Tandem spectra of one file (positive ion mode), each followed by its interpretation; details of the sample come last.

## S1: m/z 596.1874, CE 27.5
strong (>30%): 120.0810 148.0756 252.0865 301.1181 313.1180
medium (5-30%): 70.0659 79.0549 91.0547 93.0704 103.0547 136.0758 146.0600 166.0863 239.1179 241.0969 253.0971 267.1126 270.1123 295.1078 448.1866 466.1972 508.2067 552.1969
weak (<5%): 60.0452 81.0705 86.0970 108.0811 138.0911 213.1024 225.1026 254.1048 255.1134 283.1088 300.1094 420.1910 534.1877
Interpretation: Likely formula C29H29N3O11 ([M+H]+, ion C29H30N3O11+).
Annotated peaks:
- 552.1969 = C28H30N3O9+ (loss of CO2)
- 534.1877 = C28H28N3O8+ (loss of CH2O3)
- 466.1972 = C25H28N3O6+
- 448.1866 = C25H26N3O5+
- 420.1910 = C24H26N3O4+
- 313.1180 = C17H17N2O4+
- 301.1181 = C16H17N2O4+
- 295.1078 = C17H15N2O3+
- 270.1123 = C16H16NO3+
- 267.1126 = C16H15N2O2+
- 255.1134 = C15H15N2O2+
- 253.0971 = C15H13N2O2+
- 252.0865 = C12H14NO5+
- 241.0969 = C14H13N2O2+
- 239.1179 = C15H15N2O+
- 225.1026 = C14H13N2O+
- 166.0863 = C9H12NO2+
- 148.0756 = C9H10NO+
- 146.0600 = C9H8NO+
- 136.0758 = C8H10NO+
- 120.0810 = C8H10N+
- 108.0811 = C7H10N+
- 103.0547 = C8H7+
- 93.0704 = C7H9+
- 91.0547 = C7H7+
- 79.0549 = C6H7+
- 70.0659 = C4H8N+

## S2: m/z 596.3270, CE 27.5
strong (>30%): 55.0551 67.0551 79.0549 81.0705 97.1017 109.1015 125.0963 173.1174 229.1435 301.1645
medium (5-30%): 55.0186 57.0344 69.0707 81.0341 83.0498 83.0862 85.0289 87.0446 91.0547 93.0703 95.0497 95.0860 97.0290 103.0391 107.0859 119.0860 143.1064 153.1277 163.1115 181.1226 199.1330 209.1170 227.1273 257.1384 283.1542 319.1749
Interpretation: Likely formula C27H46O13 ([M+NH4]+, ion C27H50NO13+).
Annotated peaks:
- 319.1749 = C15H27O7+
- 301.1645 = C15H25O6+
- 283.1542 = C15H23O5+
- 257.1384 = C13H21O5+
- 229.1435 = C12H21O4+
- 227.1273 = C12H19O4+
- 209.1170 = C12H17O3+
- 199.1330 = C11H19O3+
- 181.1226 = C11H17O2+
- 173.1174 = C9H17O3+
- 163.1115 = C11H15O+
- 153.1277 = C10H17O+
- 143.1064 = C8H15O2+
- 125.0963 = C8H13O+
- 119.0860 = C9H11+
- 109.1015 = C8H13+
- 107.0859 = C8H11+
- 103.0391 = C4H7O3+
- 97.1017 = C7H13+
- 97.0290 = C5H5O2+
- 95.0860 = C7H11+
- 95.0497 = C6H7O+
- 93.0703 = C7H9+
- 91.0547 = C7H7+
- 87.0446 = C4H7O2+
- 85.0289 = C4H5O2+
- 83.0862 = C6H11+
- 83.0498 = C5H7O+
- 81.0705 = C6H9+
- 81.0341 = C5H5O+
- 79.0549 = C6H7+
- 69.0707 = C5H9+
- 67.0551 = C5H7+
- 57.0344 = C3H5O+
- 55.0551 = C4H7+
- 55.0186 = C3H3O+

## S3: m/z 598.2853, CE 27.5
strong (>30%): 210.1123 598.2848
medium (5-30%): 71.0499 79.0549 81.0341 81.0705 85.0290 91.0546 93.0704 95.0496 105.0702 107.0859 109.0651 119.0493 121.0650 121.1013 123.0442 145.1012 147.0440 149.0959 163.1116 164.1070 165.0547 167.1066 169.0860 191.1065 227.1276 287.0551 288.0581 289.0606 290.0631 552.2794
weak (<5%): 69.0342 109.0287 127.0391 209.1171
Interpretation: Ion formula probably C29H44NO12+.
Annotated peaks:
- 598.2848 = C29H44NO12+ (precursor)
- 552.2794 = C28H42NO10+ (loss of CH2O2)
- 287.0551 = C15H11O6+
- 227.1276 = C12H19O4+
- 210.1123 = C11H16NO3+
- 209.1171 = C12H17O3+
- 191.1065 = C12H15O2+
- 169.0860 = C9H13O3+
- 167.1066 = C10H15O2+
- 165.0547 = C9H9O3+
- 164.1070 = C10H14NO+
- 163.1116 = C11H15O+
- 149.0959 = C10H13O+
- 147.0440 = C9H7O2+
- 145.1012 = C11H13+
- 127.0391 = C6H7O3+
- 123.0442 = C7H7O2+
- 121.1013 = C9H13+
- 121.0650 = C8H9O+
- 119.0493 = C8H7O+
- 109.0651 = C7H9O+
- 109.0287 = C6H5O2+
- 107.0859 = C8H11+
- 105.0702 = C8H9+
- 95.0496 = C6H7O+
- 93.0704 = C7H9+
- 91.0546 = C7H7+
- 85.0290 = C4H5O2+
- 81.0705 = C6H9+
- 81.0341 = C5H5O+
- 79.0549 = C6H7+
- 71.0499 = C4H7O+
- 69.0342 = C4H5O+

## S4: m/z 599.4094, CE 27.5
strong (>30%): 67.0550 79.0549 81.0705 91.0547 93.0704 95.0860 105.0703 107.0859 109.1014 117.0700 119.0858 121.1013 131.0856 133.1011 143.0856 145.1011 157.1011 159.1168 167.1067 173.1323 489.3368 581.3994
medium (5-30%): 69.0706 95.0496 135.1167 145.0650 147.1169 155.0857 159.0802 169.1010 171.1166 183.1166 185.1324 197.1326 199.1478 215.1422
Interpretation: Composition C40H55O4+; not identified further. Class: Prenol lipids.
Annotated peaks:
- 581.3994 = C40H53O3+ (loss of H2O)
- 489.3368 = C33H45O3+
- 199.1478 = C15H19+
- 197.1326 = C15H17+
- 185.1324 = C14H17+
- 183.1166 = C14H15+
- 173.1323 = C13H17+
- 171.1166 = C13H15+
- 169.1010 = C13H13+
- 167.1067 = C10H15O2+
- 159.1168 = C12H15+
- 159.0802 = C11H11O+
- 157.1011 = C12H13+
- 155.0857 = C12H11+
- 147.1169 = C11H15+
- 145.1011 = C11H13+
- 145.0650 = C10H9O+
- 143.0856 = C11H11+
- 135.1167 = C10H15+
- 133.1011 = C10H13+
- 131.0856 = C10H11+
- 121.1013 = C9H13+
- 119.0858 = C9H11+
- 117.0700 = C9H9+
- 109.1014 = C8H13+
- 107.0859 = C8H11+
- 105.0703 = C8H9+
- 95.0860 = C7H11+
- 95.0496 = C6H7O+
- 93.0704 = C7H9+
- 91.0547 = C7H7+
- 81.0705 = C6H9+
- 79.0549 = C6H7+
- 69.0706 = C5H9+
- 67.0550 = C5H7+

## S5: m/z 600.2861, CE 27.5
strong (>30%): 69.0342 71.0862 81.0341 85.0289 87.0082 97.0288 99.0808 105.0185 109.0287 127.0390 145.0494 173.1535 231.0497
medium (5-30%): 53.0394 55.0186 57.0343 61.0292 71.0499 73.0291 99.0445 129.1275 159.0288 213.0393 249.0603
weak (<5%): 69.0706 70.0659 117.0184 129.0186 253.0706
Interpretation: Likely formula C25H42O15 ([M+NH4]+, ion C25H46NO15+).
Annotated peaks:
- 249.0603 = C9H13O8+
- 231.0497 = C9H11O7+
- 213.0393 = C9H9O6+
- 173.1535 = C10H21O2+
- 159.0288 = C6H7O5+
- 145.0494 = C6H9O4+
- 129.1275 = C8H17O+
- 127.0390 = C6H7O3+
- 109.0287 = C6H5O2+
- 105.0185 = C3H5O4+
- 99.0808 = C6H11O+
- 99.0445 = C5H7O2+
- 97.0288 = C5H5O2+
- 87.0082 = C3H3O3+
- 85.0289 = C4H5O2+
- 81.0341 = C5H5O+
- 73.0291 = C3H5O2+
- 71.0862 = C5H11+
- 71.0499 = C4H7O+
- 69.0342 = C4H5O+
- 61.0292 = C2H5O2+
- 57.0343 = C3H5O+
- 55.0186 = C3H3O+
- 53.0394 = C4H5+

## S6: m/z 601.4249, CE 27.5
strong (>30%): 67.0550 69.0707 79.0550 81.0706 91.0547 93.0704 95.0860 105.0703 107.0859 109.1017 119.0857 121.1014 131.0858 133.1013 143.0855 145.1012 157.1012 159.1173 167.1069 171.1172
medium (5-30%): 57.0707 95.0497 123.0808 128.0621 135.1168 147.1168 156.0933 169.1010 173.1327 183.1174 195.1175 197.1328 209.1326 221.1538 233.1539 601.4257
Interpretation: Composition C40H57O4+; not identified further. Class: Prenol lipids.
Annotated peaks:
- 601.4257 = C40H57O4+ (precursor)
- 233.1539 = C15H21O2+
- 221.1538 = C14H21O2+
- 209.1326 = C16H17+
- 197.1328 = C15H17+
- 195.1175 = C15H15+
- 183.1174 = C14H15+
- 173.1327 = C13H17+
- 171.1172 = C13H15+
- 169.1010 = C13H13+
- 167.1069 = C10H15O2+
- 159.1173 = C12H15+
- 157.1012 = C12H13+
- 156.0933 = C12H12+•
- 147.1168 = C11H15+
- 145.1012 = C11H13+
- 143.0855 = C11H11+
- 135.1168 = C10H15+
- 133.1013 = C10H13+
- 131.0858 = C10H11+
- 128.0621 = C10H8+•
- 123.0808 = C8H11O+
- 121.1014 = C9H13+
- 119.0857 = C9H11+
- 109.1017 = C8H13+
- 107.0859 = C8H11+
- 105.0703 = C8H9+
- 95.0860 = C7H11+
- 95.0497 = C6H7O+
- 93.0704 = C7H9+
- 91.0547 = C7H7+
- 81.0706 = C6H9+
- 79.0550 = C6H7+
- 69.0707 = C5H9+
- 67.0550 = C5H7+
- 57.0707 = C4H9+

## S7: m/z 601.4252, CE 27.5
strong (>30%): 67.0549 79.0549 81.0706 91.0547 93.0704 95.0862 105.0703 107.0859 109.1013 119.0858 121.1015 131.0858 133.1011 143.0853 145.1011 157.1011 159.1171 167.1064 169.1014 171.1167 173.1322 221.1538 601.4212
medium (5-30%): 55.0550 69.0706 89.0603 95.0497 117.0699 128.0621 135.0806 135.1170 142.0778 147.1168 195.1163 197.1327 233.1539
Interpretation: Composition C40H57O4+; not identified further. Class: Prenol lipids.
Annotated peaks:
- 601.4212 = C40H57O4+ (precursor)
- 233.1539 = C15H21O2+
- 221.1538 = C14H21O2+
- 197.1327 = C15H17+
- 195.1163 = C15H15+
- 173.1322 = C13H17+
- 171.1167 = C13H15+
- 169.1014 = C13H13+
- 167.1064 = C10H15O2+
- 159.1171 = C12H15+
- 157.1011 = C12H13+
- 147.1168 = C11H15+
- 145.1011 = C11H13+
- 143.0853 = C11H11+
- 142.0778 = C11H10+•
- 135.1170 = C10H15+
- 135.0806 = C9H11O+
- 133.1011 = C10H13+
- 131.0858 = C10H11+
- 128.0621 = C10H8+•
- 121.1015 = C9H13+
- 119.0858 = C9H11+
- 117.0699 = C9H9+
- 109.1013 = C8H13+
- 107.0859 = C8H11+
- 105.0703 = C8H9+
- 95.0862 = C7H11+
- 95.0497 = C6H7O+
- 93.0704 = C7H9+
- 91.0547 = C7H7+
- 81.0706 = C6H9+
- 79.0549 = C6H7+
- 69.0706 = C5H9+
- 67.0549 = C5H7+
- 55.0550 = C4H7+

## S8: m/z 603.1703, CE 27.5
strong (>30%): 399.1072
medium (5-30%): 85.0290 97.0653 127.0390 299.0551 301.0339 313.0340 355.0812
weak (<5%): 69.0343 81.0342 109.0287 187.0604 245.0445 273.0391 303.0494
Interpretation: Ion formula probably C29H31O14+.
Annotated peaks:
- 399.1072 = C21H19O8+
- 355.0812 = C19H15O7+
- 313.0340 = C16H9O7+
- 303.0494 = C15H11O7+
- 301.0339 = C15H9O7+
- 299.0551 = C16H11O6+
- 273.0391 = C14H9O6+
- 245.0445 = C13H9O5+
- 187.0604 = C8H11O5+
- 127.0390 = C6H7O3+
- 97.0653 = C6H9O+
- 85.0290 = C4H5O2+
- 69.0343 = C4H5O+

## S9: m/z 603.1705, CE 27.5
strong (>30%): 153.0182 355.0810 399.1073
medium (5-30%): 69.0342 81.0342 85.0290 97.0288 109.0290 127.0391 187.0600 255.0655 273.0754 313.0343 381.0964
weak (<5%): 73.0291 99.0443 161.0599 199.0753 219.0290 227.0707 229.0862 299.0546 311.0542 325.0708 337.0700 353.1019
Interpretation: Likely formula C29H30O14 ([M+H]+, ion C29H31O14+).
Annotated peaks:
- 399.1073 = C21H19O8+
- 381.0964 = C21H17O7+
- 355.0810 = C19H15O7+
- 313.0343 = C16H9O7+
- 273.0754 = C15H13O5+
- 255.0655 = C15H11O4+
- 187.0600 = C8H11O5+
- 161.0599 = C10H9O2+
- 153.0182 = C7H5O4+
- 127.0391 = C6H7O3+
- 109.0290 = C6H5O2+
- 97.0288 = C5H5O2+
- 85.0290 = C4H5O2+
- 81.0342 = C5H5O+
- 69.0342 = C4H5O+

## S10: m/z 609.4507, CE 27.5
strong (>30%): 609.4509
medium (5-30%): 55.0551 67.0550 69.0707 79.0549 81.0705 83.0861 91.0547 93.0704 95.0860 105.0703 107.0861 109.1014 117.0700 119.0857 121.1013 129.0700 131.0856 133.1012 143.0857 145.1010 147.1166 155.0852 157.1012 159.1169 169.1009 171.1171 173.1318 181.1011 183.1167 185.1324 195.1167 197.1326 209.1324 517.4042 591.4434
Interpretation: Composition C39H61O5+; not identified further.
Annotated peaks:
- 609.4509 = C39H61O5+ (precursor)
- 517.4042 = C36H53O2+ (loss of C3H8O3)
- 209.1324 = C16H17+
- 197.1326 = C15H17+
- 195.1167 = C15H15+
- 185.1324 = C14H17+
- 183.1167 = C14H15+
- 181.1011 = C14H13+
- 173.1318 = C13H17+
- 171.1171 = C13H15+
- 169.1009 = C13H13+
- 159.1169 = C12H15+
- 157.1012 = C12H13+
- 155.0852 = C12H11+
- 147.1166 = C11H15+
- 145.1010 = C11H13+
- 143.0857 = C11H11+
- 133.1012 = C10H13+
- 131.0856 = C10H11+
- 129.0700 = C10H9+
- 121.1013 = C9H13+
- 119.0857 = C9H11+
- 117.0700 = C9H9+
- 109.1014 = C8H13+
- 107.0861 = C8H11+
- 105.0703 = C8H9+
- 95.0860 = C7H11+
- 93.0704 = C7H9+
- 91.0547 = C7H7+
- 83.0861 = C6H11+
- 81.0705 = C6H9+
- 79.0549 = C6H7+
- 69.0707 = C5H9+
- 67.0550 = C5H7+
- 55.0551 = C4H7+

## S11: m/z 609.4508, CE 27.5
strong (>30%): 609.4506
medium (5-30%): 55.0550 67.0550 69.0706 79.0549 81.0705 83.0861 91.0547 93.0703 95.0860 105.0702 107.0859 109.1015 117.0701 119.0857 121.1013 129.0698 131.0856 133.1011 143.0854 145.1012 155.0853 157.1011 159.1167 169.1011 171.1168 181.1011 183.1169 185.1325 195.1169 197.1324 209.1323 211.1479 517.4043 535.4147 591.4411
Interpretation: Composition C39H61O5+; not identified further.
Annotated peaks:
- 609.4506 = C39H61O5+ (precursor)
- 591.4411 = C39H59O4+ (loss of H2O)
- 535.4147 = C36H55O3+ (loss of C3H6O2)
- 517.4043 = C36H53O2+ (loss of C3H8O3)
- 211.1479 = C16H19+
- 209.1323 = C16H17+
- 197.1324 = C15H17+
- 195.1169 = C15H15+
- 185.1325 = C14H17+
- 183.1169 = C14H15+
- 181.1011 = C14H13+
- 171.1168 = C13H15+
- 169.1011 = C13H13+
- 159.1167 = C12H15+
- 157.1011 = C12H13+
- 155.0853 = C12H11+
- 145.1012 = C11H13+
- 143.0854 = C11H11+
- 133.1011 = C10H13+
- 131.0856 = C10H11+
- 129.0698 = C10H9+
- 121.1013 = C9H13+
- 119.0857 = C9H11+
- 117.0701 = C9H9+
- 109.1015 = C8H13+
- 107.0859 = C8H11+
- 105.0702 = C8H9+
- 95.0860 = C7H11+
- 93.0703 = C7H9+
- 91.0547 = C7H7+
- 83.0861 = C6H11+
- 81.0705 = C6H9+
- 79.0549 = C6H7+
- 69.0706 = C5H9+
- 67.0550 = C5H7+
- 55.0550 = C4H7+

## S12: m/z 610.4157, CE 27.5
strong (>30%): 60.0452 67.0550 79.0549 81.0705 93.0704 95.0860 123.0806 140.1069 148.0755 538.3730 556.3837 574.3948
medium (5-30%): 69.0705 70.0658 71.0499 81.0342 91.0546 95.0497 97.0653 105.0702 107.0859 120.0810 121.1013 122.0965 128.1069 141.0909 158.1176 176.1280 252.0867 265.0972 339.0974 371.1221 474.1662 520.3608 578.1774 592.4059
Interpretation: Ion formula probably C30H60NO11+.
Annotated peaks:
- 592.4059 = C30H58NO10+ (loss of H2O)
- 574.3948 = C30H56NO9+ (loss of 2 H2O)
- 556.3837 = C30H54NO8+ (loss of 3 H2O)
- 538.3730 = C30H52NO7+ (loss of H8O4)
- 252.0867 = C12H14NO5+
- 176.1280 = C8H18NO3+
- 158.1176 = C8H16NO2+
- 148.0755 = C9H10NO+
- 141.0909 = C8H13O2+
- 140.1069 = C8H14NO+
- 128.1069 = C7H14NO+
- 123.0806 = C8H11O+
- 122.0965 = C8H12N+
- 121.1013 = C9H13+
- 120.0810 = C8H10N+
- 107.0859 = C8H11+
- 105.0702 = C8H9+
- 97.0653 = C6H9O+
- 95.0860 = C7H11+
- 95.0497 = C6H7O+
- 93.0704 = C7H9+
- 91.0546 = C7H7+
- 81.0705 = C6H9+
- 81.0342 = C5H5O+
- 79.0549 = C6H7+
- 71.0499 = C4H7O+
- 70.0658 = C4H8N+
- 69.0705 = C5H9+
- 67.0550 = C5H7+
- 60.0452 = C2H6NO+

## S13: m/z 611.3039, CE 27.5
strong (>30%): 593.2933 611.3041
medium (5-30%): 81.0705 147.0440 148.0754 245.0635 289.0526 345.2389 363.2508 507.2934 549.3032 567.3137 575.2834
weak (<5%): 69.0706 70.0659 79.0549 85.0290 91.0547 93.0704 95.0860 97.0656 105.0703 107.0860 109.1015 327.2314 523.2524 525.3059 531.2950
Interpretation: Likely formula C29H48O12 ([M+Na]+, ion C29H48NaO12+).
Annotated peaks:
- 611.3041 = C29H48NaO12+ (precursor)
- 593.2933 = C29H46NaO11+ (loss of H2O)
- 567.3137 = C28H48NaO10+ (loss of CO2)
- 549.3032 = C28H46NaO9+ (loss of CH2O3)
- 525.3059 = C28H45O9+ (loss of CH3NaO3)
- 523.2524 = C25H40NaO10+ (loss of C4H8O2)
- 507.2934 = C26H44NaO8+
- 363.2508 = C20H36NaO4+
- 327.2314 = C22H31O2+
- 289.0526 = C9H14NaO9+
- 245.0635 = C8H14NaO7+
- 147.0440 = C9H7O2+
- 109.1015 = C8H13+
- 95.0860 = C7H11+
- 93.0704 = C7H9+
- 91.0547 = C7H7+
- 81.0705 = C6H9+
- 69.0706 = C5H9+

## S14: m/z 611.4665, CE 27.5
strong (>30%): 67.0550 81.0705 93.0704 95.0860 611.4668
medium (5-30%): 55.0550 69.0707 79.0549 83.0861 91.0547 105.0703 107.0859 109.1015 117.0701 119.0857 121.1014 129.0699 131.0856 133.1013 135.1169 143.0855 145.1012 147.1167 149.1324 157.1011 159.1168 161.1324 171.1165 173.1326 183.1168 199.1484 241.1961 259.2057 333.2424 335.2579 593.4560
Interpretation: Composition C39H63O5+; not identified further.
Annotated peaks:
- 611.4668 = C39H63O5+ (precursor)
- 593.4560 = C39H61O4+ (loss of H2O)
- 335.2579 = C21H35O3+
- 333.2424 = C21H33O3+
- 259.2057 = C18H27O+
- 241.1961 = C18H25+
- 199.1484 = C15H19+
- 183.1168 = C14H15+
- 173.1326 = C13H17+
- 171.1165 = C13H15+
- 161.1324 = C12H17+
- 159.1168 = C12H15+
- 157.1011 = C12H13+
- 149.1324 = C11H17+
- 147.1167 = C11H15+
- 145.1012 = C11H13+
- 143.0855 = C11H11+
- 135.1169 = C10H15+
- 133.1013 = C10H13+
- 131.0856 = C10H11+
- 129.0699 = C10H9+
- 121.1014 = C9H13+
- 119.0857 = C9H11+
- 117.0701 = C9H9+
- 109.1015 = C8H13+
- 107.0859 = C8H11+
- 105.0703 = C8H9+
- 95.0860 = C7H11+
- 93.0704 = C7H9+
- 91.0547 = C7H7+
- 83.0861 = C6H11+
- 81.0705 = C6H9+
- 79.0549 = C6H7+
- 69.0707 = C5H9+
- 67.0550 = C5H7+
- 55.0550 = C4H7+

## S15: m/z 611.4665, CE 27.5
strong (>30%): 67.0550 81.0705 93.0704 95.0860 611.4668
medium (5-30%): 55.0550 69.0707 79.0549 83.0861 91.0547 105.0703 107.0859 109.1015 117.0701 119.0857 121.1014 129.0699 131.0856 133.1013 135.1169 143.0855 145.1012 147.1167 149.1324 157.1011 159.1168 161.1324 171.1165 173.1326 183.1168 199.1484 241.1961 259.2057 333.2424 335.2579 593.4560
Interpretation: Composition C39H63O5+; not identified further.
Annotated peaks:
- 611.4668 = C39H63O5+ (precursor)
- 593.4560 = C39H61O4+ (loss of H2O)
- 335.2579 = C21H35O3+
- 333.2424 = C21H33O3+
- 259.2057 = C18H27O+
- 241.1961 = C18H25+
- 199.1484 = C15H19+
- 183.1168 = C14H15+
- 173.1326 = C13H17+
- 171.1165 = C13H15+
- 161.1324 = C12H17+
- 159.1168 = C12H15+
- 157.1011 = C12H13+
- 149.1324 = C11H17+
- 147.1167 = C11H15+
- 145.1012 = C11H13+
- 143.0855 = C11H11+
- 135.1169 = C10H15+
- 133.1013 = C10H13+
- 131.0856 = C10H11+
- 129.0699 = C10H9+
- 121.1014 = C9H13+
- 119.0857 = C9H11+
- 117.0701 = C9H9+
- 109.1015 = C8H13+
- 107.0859 = C8H11+
- 105.0703 = C8H9+
- 95.0860 = C7H11+
- 93.0704 = C7H9+
- 91.0547 = C7H7+
- 83.0861 = C6H11+
- 81.0705 = C6H9+
- 79.0549 = C6H7+
- 69.0707 = C5H9+
- 67.0550 = C5H7+
- 55.0550 = C4H7+

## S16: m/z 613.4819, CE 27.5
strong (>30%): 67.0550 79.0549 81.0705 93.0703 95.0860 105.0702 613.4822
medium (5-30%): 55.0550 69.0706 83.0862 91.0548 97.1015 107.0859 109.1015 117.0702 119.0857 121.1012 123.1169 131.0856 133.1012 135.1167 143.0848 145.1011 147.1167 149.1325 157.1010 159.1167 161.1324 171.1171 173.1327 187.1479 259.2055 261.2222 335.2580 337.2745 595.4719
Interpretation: Likely formula C39H64O5 ([M+H]+, ion C39H65O5+). Class: Glycerolipids.
Annotated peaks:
- 613.4822 = C39H65O5+ (precursor)
- 595.4719 = C39H63O4+ (loss of H2O)
- 337.2745 = C21H37O3+
- 335.2580 = C21H35O3+
- 261.2222 = C18H29O+
- 259.2055 = C18H27O+
- 187.1479 = C14H19+
- 173.1327 = C13H17+
- 171.1171 = C13H15+
- 161.1324 = C12H17+
- 159.1167 = C12H15+
- 157.1010 = C12H13+
- 149.1325 = C11H17+
- 147.1167 = C11H15+
- 145.1011 = C11H13+
- 143.0848 = C11H11+
- 135.1167 = C10H15+
- 133.1012 = C10H13+
- 131.0856 = C10H11+
- 123.1169 = C9H15+
- 121.1012 = C9H13+
- 119.0857 = C9H11+
- 117.0702 = C9H9+
- 109.1015 = C8H13+
- 107.0859 = C8H11+
- 105.0702 = C8H9+
- 97.1015 = C7H13+
- 95.0860 = C7H11+
- 93.0703 = C7H9+
- 91.0548 = C7H7+
- 83.0862 = C6H11+
- 81.0705 = C6H9+
- 79.0549 = C6H7+
- 69.0706 = C5H9+
- 67.0550 = C5H7+
- 55.0550 = C4H7+

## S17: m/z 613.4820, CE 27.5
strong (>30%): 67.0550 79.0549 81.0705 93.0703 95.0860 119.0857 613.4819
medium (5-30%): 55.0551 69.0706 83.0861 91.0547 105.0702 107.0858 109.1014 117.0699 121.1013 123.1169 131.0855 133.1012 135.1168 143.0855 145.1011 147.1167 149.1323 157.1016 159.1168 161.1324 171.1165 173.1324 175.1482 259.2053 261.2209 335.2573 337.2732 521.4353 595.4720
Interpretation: Likely formula C39H64O5 ([M+H]+, ion C39H65O5+). Class: Glycerolipids.
Annotated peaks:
- 613.4819 = C39H65O5+ (precursor)
- 595.4720 = C39H63O4+ (loss of H2O)
- 521.4353 = C36H57O2+ (loss of C3H8O3)
- 337.2732 = C21H37O3+
- 261.2209 = C18H29O+
- 259.2053 = C18H27O+
- 175.1482 = C13H19+
- 173.1324 = C13H17+
- 171.1165 = C13H15+
- 161.1324 = C12H17+
- 159.1168 = C12H15+
- 157.1016 = C12H13+
- 149.1323 = C11H17+
- 147.1167 = C11H15+
- 145.1011 = C11H13+
- 143.0855 = C11H11+
- 135.1168 = C10H15+
- 133.1012 = C10H13+
- 131.0855 = C10H11+
- 123.1169 = C9H15+
- 121.1013 = C9H13+
- 119.0857 = C9H11+
- 117.0699 = C9H9+
- 109.1014 = C8H13+
- 107.0858 = C8H11+
- 105.0702 = C8H9+
- 95.0860 = C7H11+
- 93.0703 = C7H9+
- 91.0547 = C7H7+
- 83.0861 = C6H11+
- 81.0705 = C6H9+
- 79.0549 = C6H7+
- 69.0706 = C5H9+
- 67.0550 = C5H7+
- 55.0551 = C4H7+

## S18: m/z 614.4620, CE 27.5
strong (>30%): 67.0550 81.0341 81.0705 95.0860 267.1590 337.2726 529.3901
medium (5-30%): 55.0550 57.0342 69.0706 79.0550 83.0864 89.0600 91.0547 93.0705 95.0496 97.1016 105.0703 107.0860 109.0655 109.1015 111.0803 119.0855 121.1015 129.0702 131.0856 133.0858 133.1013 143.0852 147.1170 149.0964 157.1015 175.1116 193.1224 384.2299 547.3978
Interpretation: Likely formula C34H60O8 ([M+NH4]+, ion C34H64NO8+).
Annotated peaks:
- 529.3901 = C33H53O5+ (loss of CH11NO3)
- 267.1590 = C15H23O4+
- 193.1224 = C12H17O2+
- 175.1116 = C12H15O+
- 157.1015 = C12H13+
- 149.0964 = C10H13O+
- 147.1170 = C11H15+
- 143.0852 = C11H11+
- 133.1013 = C10H13+
- 131.0856 = C10H11+
- 129.0702 = C10H9+
- 121.1015 = C9H13+
- 119.0855 = C9H11+
- 111.0803 = C7H11O+
- 109.1015 = C8H13+
- 109.0655 = C7H9O+
- 107.0860 = C8H11+
- 105.0703 = C8H9+
- 97.1016 = C7H13+
- 95.0860 = C7H11+
- 95.0496 = C6H7O+
- 93.0705 = C7H9+
- 91.0547 = C7H7+
- 83.0864 = C6H11+
- 81.0705 = C6H9+
- 81.0341 = C5H5O+
- 79.0550 = C6H7+
- 69.0706 = C5H9+
- 67.0550 = C5H7+
- 57.0342 = C3H5O+
- 55.0550 = C4H7+

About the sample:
Source given for the study: Vachellia farnesiana
MS platform: Q Exactive
Project: Reference metabolome of Vachellia farnesiana, several tissues, redundant spectra removed
